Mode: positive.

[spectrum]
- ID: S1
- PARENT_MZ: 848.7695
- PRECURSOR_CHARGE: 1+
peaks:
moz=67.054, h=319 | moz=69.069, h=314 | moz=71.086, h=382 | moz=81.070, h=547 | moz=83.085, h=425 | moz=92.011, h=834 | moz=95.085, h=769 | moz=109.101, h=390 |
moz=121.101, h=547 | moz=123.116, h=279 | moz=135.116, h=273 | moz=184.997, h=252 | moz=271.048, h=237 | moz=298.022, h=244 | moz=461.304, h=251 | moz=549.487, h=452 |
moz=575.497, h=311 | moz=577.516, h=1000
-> Composition C53H102NO6+; not identified further. Likely class: Glycerolipids. Confidence 1.00. It comes off at 1860 s. Energy setting: 30.
Peak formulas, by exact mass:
- 577.516 = C37H69O4+
- 549.487 = C35H65O4+
- 135.116 = C10H15+
- 123.116 = C9H15+
- 121.101 = C9H13+
- 109.101 = C8H13+
- 95.085 = C7H11+
- 83.085 = C6H11+
- 81.070 = C6H9+
- 71.086 = C5H11+
- 69.069 = C5H9+
- 67.054 = C5H7+

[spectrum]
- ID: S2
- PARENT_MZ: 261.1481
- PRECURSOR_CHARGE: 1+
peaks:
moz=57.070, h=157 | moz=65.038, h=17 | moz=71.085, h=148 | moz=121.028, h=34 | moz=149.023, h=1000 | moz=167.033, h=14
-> Composition C16H21O3+; not identified further. Confidence 1.00. It comes off at 1862 s. Energy setting: 30.
Peak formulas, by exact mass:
- 149.023 = C8H5O3+
- 71.085 = C5H11+
- 57.070 = C4H9+

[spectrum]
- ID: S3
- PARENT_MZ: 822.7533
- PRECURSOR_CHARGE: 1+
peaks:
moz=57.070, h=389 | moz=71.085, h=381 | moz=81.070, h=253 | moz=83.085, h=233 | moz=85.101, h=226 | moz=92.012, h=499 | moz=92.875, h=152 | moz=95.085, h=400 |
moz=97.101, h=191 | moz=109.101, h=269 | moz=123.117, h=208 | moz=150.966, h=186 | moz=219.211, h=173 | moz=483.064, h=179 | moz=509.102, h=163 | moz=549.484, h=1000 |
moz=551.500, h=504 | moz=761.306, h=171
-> Lipid: TG 48:1 (C51H96O6, [M+NH4]+). Only the total of carbons and double bonds is known. It comes off at 1863 s. Energy setting: 30.
Peak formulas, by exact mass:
- 551.500 = C35H67O4+
- 219.211 = C16H27+
- 123.117 = C9H15+
- 109.101 = C8H13+
- 97.101 = C7H13+
- 95.085 = C7H11+
- 85.101 = C6H13+
- 83.085 = C6H11+
- 81.070 = C6H9+
- 71.085 = C5H11+
- 57.070 = C4H9+

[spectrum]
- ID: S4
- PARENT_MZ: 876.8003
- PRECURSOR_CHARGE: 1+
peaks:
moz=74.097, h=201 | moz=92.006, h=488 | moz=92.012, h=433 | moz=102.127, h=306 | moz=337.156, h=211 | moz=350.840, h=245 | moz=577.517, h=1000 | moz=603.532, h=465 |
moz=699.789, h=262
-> Composition C55H106NO6+; not identified further. Confidence 0.94. It comes off at 1863 s. Energy setting: 30.
Peak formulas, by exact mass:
- 603.532 = C39H71O4+
- 577.517 = C37H69O4+

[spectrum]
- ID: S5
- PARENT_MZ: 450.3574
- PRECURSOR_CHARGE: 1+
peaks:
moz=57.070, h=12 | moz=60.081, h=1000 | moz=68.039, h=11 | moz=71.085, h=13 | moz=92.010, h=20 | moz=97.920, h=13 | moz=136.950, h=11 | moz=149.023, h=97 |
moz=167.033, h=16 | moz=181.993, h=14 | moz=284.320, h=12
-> Composition C27H48NO4+; not identified further. Confidence 0.97. It comes off at 1865 s. Energy setting: 30.
Peak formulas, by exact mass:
- 149.023 = C8H5O3+
- 60.081 = C3H10N+

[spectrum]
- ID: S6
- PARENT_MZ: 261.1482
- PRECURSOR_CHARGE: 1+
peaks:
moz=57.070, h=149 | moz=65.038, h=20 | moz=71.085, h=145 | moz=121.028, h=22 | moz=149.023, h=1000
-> Composition C16H21O3+; not identified further. Confidence 1.00. It comes off at 1869 s. Energy setting: 30.
Peak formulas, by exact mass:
- 149.023 = C8H5O3+
- 71.085 = C5H11+
- 57.070 = C4H9+

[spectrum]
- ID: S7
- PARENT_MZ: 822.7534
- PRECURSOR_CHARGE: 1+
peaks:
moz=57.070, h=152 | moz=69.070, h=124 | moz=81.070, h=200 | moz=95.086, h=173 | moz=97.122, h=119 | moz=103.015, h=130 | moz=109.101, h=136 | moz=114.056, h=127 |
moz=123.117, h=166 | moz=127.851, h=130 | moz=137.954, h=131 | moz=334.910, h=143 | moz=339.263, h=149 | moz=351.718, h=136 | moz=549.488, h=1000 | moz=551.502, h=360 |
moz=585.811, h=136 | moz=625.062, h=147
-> Composition C51H100NO6+; not identified further. Confidence 1.00. It comes off at 1870 s. Energy setting: 30.
Peak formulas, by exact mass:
- 551.502 = C35H67O4+
- 549.488 = C35H65O4+
- 123.117 = C9H15+
- 109.101 = C8H13+
- 95.086 = C7H11+
- 81.070 = C6H9+
- 69.070 = C5H9+
- 57.070 = C4H9+

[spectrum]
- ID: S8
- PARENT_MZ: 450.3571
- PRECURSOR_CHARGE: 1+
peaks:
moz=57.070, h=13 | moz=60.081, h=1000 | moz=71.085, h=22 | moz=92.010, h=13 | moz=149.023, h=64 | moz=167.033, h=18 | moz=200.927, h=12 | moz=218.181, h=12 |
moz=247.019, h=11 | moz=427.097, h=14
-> Composition C27H48NO4+; not identified further. Confidence 0.97. It comes off at 1872 s. Energy setting: 30.
Peak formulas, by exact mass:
- 149.023 = C8H5O3+
- 60.081 = C3H10N+

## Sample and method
Organism: Mus musculus
Instrument: Thermo Q Exactive Orbitrap
Sample: treatment: even-chain fatty acid mix (FA 16:0, FA 16:1(9Z)); dose: 100 uM; genotype: wild type; material: differentiated adipocytes (cultured cells); strain: 3T3-L1; time: 96 h
Data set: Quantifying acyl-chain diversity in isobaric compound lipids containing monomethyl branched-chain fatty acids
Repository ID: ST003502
